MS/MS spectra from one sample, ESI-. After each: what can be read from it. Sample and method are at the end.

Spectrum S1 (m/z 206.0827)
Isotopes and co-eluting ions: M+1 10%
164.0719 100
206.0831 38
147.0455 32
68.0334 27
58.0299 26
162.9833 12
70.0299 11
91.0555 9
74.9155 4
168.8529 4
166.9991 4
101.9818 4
Neutral formula C11H13NO3 ([M-H]-); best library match N-acetylphenylalanine, SMILES CC(=O)NC(Cc1ccccc1)C(=O)O. RT 429 s. CE 30.
Annotated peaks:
58.0299 C2H4NO-
70.0299 C3H4NO-
91.0555 C7H7- (*Cc1ccccc1)
147.0455 C9H7O2- (*C(Cc1ccccc1)C(=O)O)
164.0719 C9H10NO2- (loss of C2H2O)
206.0831 precursor

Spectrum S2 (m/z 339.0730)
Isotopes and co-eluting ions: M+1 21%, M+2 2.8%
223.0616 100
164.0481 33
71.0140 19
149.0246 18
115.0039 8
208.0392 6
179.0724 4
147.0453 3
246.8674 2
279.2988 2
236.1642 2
Neutral formula C15H16O9 ([M-H]-); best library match Sinapoyl malate, SMILES COc1cc(C=CC(=O)OC(CC(=O)O)C(=O)O)cc(OC)c1O. RT 434 s. CE 30.
Annotated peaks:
71.0140 C3H3O2-
115.0039 C4H3O4- (*C(CC(=O)O)C(=O)O)
147.0453 C9H7O2-
149.0246 C8H5O3-
164.0481 C9H8O3-•
223.0616 C11H11O5- (*OC(=O)C=Cc1cc(OC)c(O)c(OC)c1)

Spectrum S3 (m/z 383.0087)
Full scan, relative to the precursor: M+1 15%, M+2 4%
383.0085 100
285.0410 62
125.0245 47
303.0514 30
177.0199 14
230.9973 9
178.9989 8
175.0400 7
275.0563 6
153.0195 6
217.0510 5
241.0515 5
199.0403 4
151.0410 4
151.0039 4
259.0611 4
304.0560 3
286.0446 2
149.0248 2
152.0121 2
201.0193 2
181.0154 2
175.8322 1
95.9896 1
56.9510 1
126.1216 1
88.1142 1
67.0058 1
Likely formula C15H12O10S ([M-H]-, ion C15H11O10S-). Confidence 0.99. RT 437 s. CE 30.
Annotated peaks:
125.0245 C6H5O3-
151.0410 C8H7O3-
153.0195 C7H5O4-
175.0400 C10H7O3-
177.0199 C9H5O4-
199.0403 C12H7O3-
217.0510 C12H9O4-
230.9973 C8H7O6S-
241.0515 C14H9O4-
259.0611 C14H11O5-
275.0563 C14H11O6-
285.0410 C15H9O6- (loss of H2O4S)
303.0514 C15H11O7- (loss of SO3)
383.0085 precursor

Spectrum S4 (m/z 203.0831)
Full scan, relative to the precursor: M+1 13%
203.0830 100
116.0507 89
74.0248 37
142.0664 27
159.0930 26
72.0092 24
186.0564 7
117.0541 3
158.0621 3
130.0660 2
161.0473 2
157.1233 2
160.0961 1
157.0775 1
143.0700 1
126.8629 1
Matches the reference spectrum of Tryptophan. Formula C11H12N2O2, ion [M-H]-, structure NC(Cc1c[nH]c2ccccc12)C(=O)O. RT 438 s. CE 30.
Annotated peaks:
72.0092 C2H2NO2-
74.0248 C2H4NO2- glycinate
116.0507 C8H6N- (*c1c[nH]c2ccccc12)
130.0660 C9H8N- (*Cc1c[nH]c2ccccc12)
142.0664 C10H8N- (loss of CH3NO2)
157.0775 C10H9N2- (loss of CH2O2)
159.0930 C10H11N2- (loss of CO2)
186.0564 C11H8NO2- (loss of NH3)
203.0830 precursor

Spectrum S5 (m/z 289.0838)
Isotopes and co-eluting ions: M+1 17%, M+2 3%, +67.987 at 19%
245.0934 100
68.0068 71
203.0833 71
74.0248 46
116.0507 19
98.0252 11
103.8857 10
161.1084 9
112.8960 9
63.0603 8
Likely formula C14H14N2O5 ([M-H]-, ion C14H13N2O5-). Confidence 0.94. RT 443 s. CE 30.
Annotated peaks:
74.0248 C2H4NO2-
98.0252 C4H4NO2-
116.0507 C8H6N-
203.0833 C11H11N2O2- (loss of C3H2O3)
245.0934 C13H13N2O3- (loss of CO2)
Structure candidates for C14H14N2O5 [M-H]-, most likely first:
Malonyltryptophan, O=C(O)CC(=O)NC(Cc1c[nH]c2ccccc12)C(=O)O, p=0.16
not listed, p=0.84

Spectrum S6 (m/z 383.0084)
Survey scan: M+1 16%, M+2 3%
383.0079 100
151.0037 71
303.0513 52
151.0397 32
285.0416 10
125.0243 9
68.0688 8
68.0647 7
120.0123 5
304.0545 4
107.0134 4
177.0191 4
Likely formula C15H12O10S ([M-H]-, ion C15H11O10S-). Confidence 0.99. RT 454 s. CE 30.
Annotated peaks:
125.0243 C6H5O3-
151.0397 C8H7O3-
177.0191 C9H5O4-
303.0513 C15H11O7- (loss of SO3)
383.0079 precursor
Structure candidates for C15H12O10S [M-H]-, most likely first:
O=C1CC(c2cc(O)c(O)c(OS(=O)(=O)O)c2)Oc2cc(O)cc(O)c21 (in silico), p=0.07
O=C1CC(c2cc(O)c(OS(=O)(=O)O)c(O)c2)Oc2cc(O)cc(O)c21 (in silico), p=0.03
not listed, p=0.90

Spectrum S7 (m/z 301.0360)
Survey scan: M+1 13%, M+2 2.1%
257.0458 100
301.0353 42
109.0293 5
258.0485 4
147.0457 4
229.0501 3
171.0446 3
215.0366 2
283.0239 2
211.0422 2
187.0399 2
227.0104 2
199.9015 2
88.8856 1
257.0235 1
Likely formula C15H10O7 ([M-H]-, ion C15H9O7-). Confidence 0.99. RT 465 s. CE 30.
Annotated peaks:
257.0458 C14H9O5- (loss of CO2)
301.0353 precursor
Structure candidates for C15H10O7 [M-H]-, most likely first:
3-(3,4-dihydroxyphenyl)-4,6,8-trihydroxychromen-2-one, O=c1oc2c(O)cc(O)cc2c(O)c1-c1ccc(O)c(O)c1, p=0.10
O=C(O)c1c(-c2ccc(O)c(O)c2)oc2cc(O)cc(O)c12 (in silico), p=0.09
not listed, p=0.81

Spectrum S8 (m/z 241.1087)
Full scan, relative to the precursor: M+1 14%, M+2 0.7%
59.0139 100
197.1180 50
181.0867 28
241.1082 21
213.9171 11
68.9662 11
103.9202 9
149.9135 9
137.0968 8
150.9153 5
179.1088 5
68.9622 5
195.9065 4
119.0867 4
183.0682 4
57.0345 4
The ion is C12H17O5-. Confidence 1.00. RT 476 s. CE 30.
Annotated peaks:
59.0139 C2H3O2-
119.0867 C9H11-
137.0968 C9H13O-
181.0867 C10H13O3- (loss of C2H4O2)
197.1180 C11H17O3- (loss of CO2)
241.1082 precursor

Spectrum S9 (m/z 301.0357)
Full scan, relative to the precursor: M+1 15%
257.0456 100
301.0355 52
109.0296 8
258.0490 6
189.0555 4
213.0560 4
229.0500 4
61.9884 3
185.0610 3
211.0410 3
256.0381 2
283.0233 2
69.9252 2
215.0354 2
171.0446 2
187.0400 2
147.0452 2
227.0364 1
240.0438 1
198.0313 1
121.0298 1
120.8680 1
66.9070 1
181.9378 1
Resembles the [M-H]- spectrum of Citromycetin (Cc1cc(=O)c2c(o1)-c1c(cc(O)c(O)c1C(=O)O)OC2, m/z 289.0354); the precursor differs by +C. That gives C15H10O7 ([M-H]-). Treat the relationship as a lead only. RT 483 s. CE 30.
Annotated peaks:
171.0446 C11H7O2-
185.0610 C12H9O2-
211.0410 C13H7O3- (loss of C2H2O4)
213.0560 C13H9O3- (loss of C2O4)
229.0500 C13H9O4- (loss of C2O3)
257.0456 C14H9O5- (loss of CO2)
301.0355 precursor

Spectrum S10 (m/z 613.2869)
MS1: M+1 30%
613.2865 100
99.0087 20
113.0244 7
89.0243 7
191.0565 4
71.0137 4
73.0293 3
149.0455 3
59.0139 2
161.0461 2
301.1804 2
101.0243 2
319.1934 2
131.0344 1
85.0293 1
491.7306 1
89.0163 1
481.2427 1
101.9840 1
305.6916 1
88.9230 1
Likely formula C30H46O13 ([M-H]-, ion C30H45O13-). Class: Prenol lipids. Confidence 0.99. RT 506 s. CE 30.
Annotated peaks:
59.0139 C2H3O2-
71.0137 C3H3O2-
73.0293 C3H5O2-
85.0293 C4H5O2-
89.0243 C3H5O3-
99.0087 C4H3O3-
101.0243 C4H5O3-
113.0244 C5H5O3-
131.0344 C5H7O4-
149.0455 C5H9O5-
161.0461 C6H9O5-
191.0565 C7H11O6-
301.1804 C19H25O3-
481.2427 C25H37O9-
613.2865 precursor

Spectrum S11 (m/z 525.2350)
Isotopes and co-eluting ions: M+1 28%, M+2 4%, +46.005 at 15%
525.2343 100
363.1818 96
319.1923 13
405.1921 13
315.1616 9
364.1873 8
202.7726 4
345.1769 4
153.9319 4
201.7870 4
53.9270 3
Likely formula C26H38O11 ([M-H]-, ion C26H37O11-). Confidence 0.95. RT 508 s. CE 30.
Annotated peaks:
319.1923 C19H27O4-
363.1818 C20H27O6-
405.1921 C22H29O7-
525.2343 precursor

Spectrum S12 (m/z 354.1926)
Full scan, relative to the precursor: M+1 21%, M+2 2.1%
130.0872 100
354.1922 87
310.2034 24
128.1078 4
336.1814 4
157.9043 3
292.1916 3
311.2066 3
Likely formula C18H29NO6 ([M-H]-, ion C18H28NO6-). Confidence 0.99. RT 515 s. CE 30.
Annotated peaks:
130.0872 C6H12NO2-
310.2034 C17H28NO4- (loss of CO2)
354.1922 precursor

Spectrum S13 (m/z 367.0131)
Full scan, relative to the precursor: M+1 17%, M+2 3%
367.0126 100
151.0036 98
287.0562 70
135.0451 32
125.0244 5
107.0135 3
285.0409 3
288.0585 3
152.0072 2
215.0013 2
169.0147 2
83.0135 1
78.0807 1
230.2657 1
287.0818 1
Likely formula C15H12O9S ([M-H]-, ion C15H11O9S-). Confidence 0.99. RT 522 s. CE 30.
Annotated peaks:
125.0244 C6H5O3-
135.0451 C8H7O2-
287.0562 C15H11O6- (loss of SO3)
367.0126 precursor
Structure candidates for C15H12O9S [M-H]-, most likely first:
O=C1CC(c2ccc(O)c(OS(=O)(=O)O)c2)Oc2cc(O)cc(O)c21 (in silico), p=0.06
O=C1CC(c2ccc(OS(=O)(=O)O)c(O)c2)Oc2cc(O)cc(O)c21 (in silico), p=0.05
not listed, p=0.89

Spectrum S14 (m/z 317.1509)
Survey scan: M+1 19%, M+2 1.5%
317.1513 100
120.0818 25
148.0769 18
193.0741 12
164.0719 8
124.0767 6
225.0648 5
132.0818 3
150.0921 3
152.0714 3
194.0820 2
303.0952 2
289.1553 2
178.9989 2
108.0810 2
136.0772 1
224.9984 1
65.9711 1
Likely formula C17H22N2O4 ([M-H]-, ion C17H21N2O4-). Confidence 0.74. RT 541 s. CE 30.
Annotated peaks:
108.0810 C7H10N-
120.0818 C8H10N-
124.0767 C7H10NO-
132.0818 C9H10N-
136.0772 C8H10NO-
148.0769 C9H10NO-
150.0921 C9H12NO-
152.0714 C8H10NO2-
164.0719 C9H10NO2-
193.0741 C10H11NO3-•
194.0820 C10H12NO3-
289.1553 C16H21N2O3- (loss of CO)
317.1513 precursor

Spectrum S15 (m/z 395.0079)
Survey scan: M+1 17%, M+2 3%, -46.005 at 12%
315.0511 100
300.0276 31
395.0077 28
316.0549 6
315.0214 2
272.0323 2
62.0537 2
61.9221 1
The ion is C16H11O10S-. Class: Flavonoids. Confidence 0.99. RT 548 s. CE 30.
Annotated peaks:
300.0276 C15H8O7-•
315.0511 C16H11O7- (loss of SO3)
395.0077 precursor

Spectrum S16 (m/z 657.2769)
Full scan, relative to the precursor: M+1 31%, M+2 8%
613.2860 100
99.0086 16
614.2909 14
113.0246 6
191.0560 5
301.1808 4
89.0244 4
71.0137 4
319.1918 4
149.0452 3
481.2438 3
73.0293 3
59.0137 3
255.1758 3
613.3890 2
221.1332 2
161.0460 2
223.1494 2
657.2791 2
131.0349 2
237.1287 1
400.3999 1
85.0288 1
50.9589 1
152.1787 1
Likely formula C31H46O15 ([M-H]-, ion C31H45O15-). Class: Prenol lipids. Confidence 0.97. RT 599 s. CE 30.
Annotated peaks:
89.0244 C3H5O3-
99.0086 C4H3O3-
113.0246 C5H5O3-
191.0560 C7H11O6-
301.1808 C19H25O3-
613.2860 C30H45O13- (loss of CO2)
657.2791 precursor

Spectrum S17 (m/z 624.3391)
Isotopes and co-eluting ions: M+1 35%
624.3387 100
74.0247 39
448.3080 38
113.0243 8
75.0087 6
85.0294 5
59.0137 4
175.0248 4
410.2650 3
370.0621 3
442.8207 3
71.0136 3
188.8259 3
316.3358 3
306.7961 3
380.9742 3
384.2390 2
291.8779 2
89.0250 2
Likely formula C32H51NO11 ([M-H]-, ion C32H50NO11-). Confidence 0.96. RT 610 s. CE 30.
Annotated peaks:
59.0137 C2H3O2-
71.0136 C3H3O2-
74.0247 C2H4NO2-
75.0087 C2H3O3-
85.0294 C4H5O2-
89.0250 C3H5O3-
113.0243 C5H5O3-
175.0248 C6H7O6-
384.2390 C20H34NO6-
448.3080 C26H42NO5-
624.3387 precursor
Structure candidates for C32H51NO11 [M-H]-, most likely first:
Glycochenodeoxycholic acid 3-glucuronide, CC(CCC(=O)NCC(=O)O)C1CCC2C3C(O)CC4CC(OC5OC(C(=O)O)C(O)C(O)C5O)CCC4(C)C3CCC12C, p=0.18
CC(CCC(=O)NCC(=O)O)C1CCC2C3CCC4CC(OC5OC(C(=O)O)C(O)C(O)C5O)CCC4(C)C3CC(O)C12C (in silico), p=0.04
not listed, p=0.78

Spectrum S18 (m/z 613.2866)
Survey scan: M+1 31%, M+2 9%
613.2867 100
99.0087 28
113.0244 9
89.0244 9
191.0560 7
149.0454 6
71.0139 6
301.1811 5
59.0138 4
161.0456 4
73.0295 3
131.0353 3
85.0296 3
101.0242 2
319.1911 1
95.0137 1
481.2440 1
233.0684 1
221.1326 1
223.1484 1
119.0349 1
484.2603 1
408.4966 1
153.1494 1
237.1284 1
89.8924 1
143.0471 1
Likely formula C30H46O13 ([M-H]-, ion C30H45O13-). Class: Prenol lipids. Confidence 0.99. RT 645 s. CE 30.
Annotated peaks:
59.0138 C2H3O2-
71.0139 C3H3O2-
73.0295 C3H5O2-
85.0296 C4H5O2-
89.0244 C3H5O3-
99.0087 C4H3O3-
101.0242 C4H5O3-
113.0244 C5H5O3-
131.0353 C5H7O4-
149.0454 C5H9O5-
161.0456 C6H9O5-
191.0560 C7H11O6-
301.1811 C19H25O3-
319.1911 C19H27O4-
613.2867 precursor

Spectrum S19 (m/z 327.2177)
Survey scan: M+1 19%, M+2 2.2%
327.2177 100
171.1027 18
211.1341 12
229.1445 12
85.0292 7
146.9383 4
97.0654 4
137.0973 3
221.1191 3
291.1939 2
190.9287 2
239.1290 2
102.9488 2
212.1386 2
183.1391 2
C18H32O5, [M-H]-: FA 18:2;O3 or an isomer (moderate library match). RT 646 s. CE 30.
Annotated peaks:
85.0292 C4H5O2-
97.0654 C6H9O-
137.0973 C9H13O-
171.1027 C9H15O3-
183.1391 C11H19O2-
211.1341 C12H19O3-
229.1445 C12H21O4- (loss of C6H10O)
239.1290 C13H19O4- (loss of C5H12O)
327.2177 precursor

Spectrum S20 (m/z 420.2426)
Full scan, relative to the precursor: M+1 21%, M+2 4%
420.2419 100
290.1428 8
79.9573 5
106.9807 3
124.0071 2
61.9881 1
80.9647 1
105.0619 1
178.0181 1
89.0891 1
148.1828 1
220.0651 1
The ion is C20H38NO6S-. Confidence 0.98. RT 678 s. CE 30.
Annotated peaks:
80.9647 HO3S-
106.9807 C2H3O3S-
124.0071 C2H6NO3S-
178.0181 C5H8NO4S-
220.0651 C8H14NO4S-
290.1428 C13H24NO4S-
420.2419 precursor

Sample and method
Acquired on: Thermo Scientific Q Exactive Plus
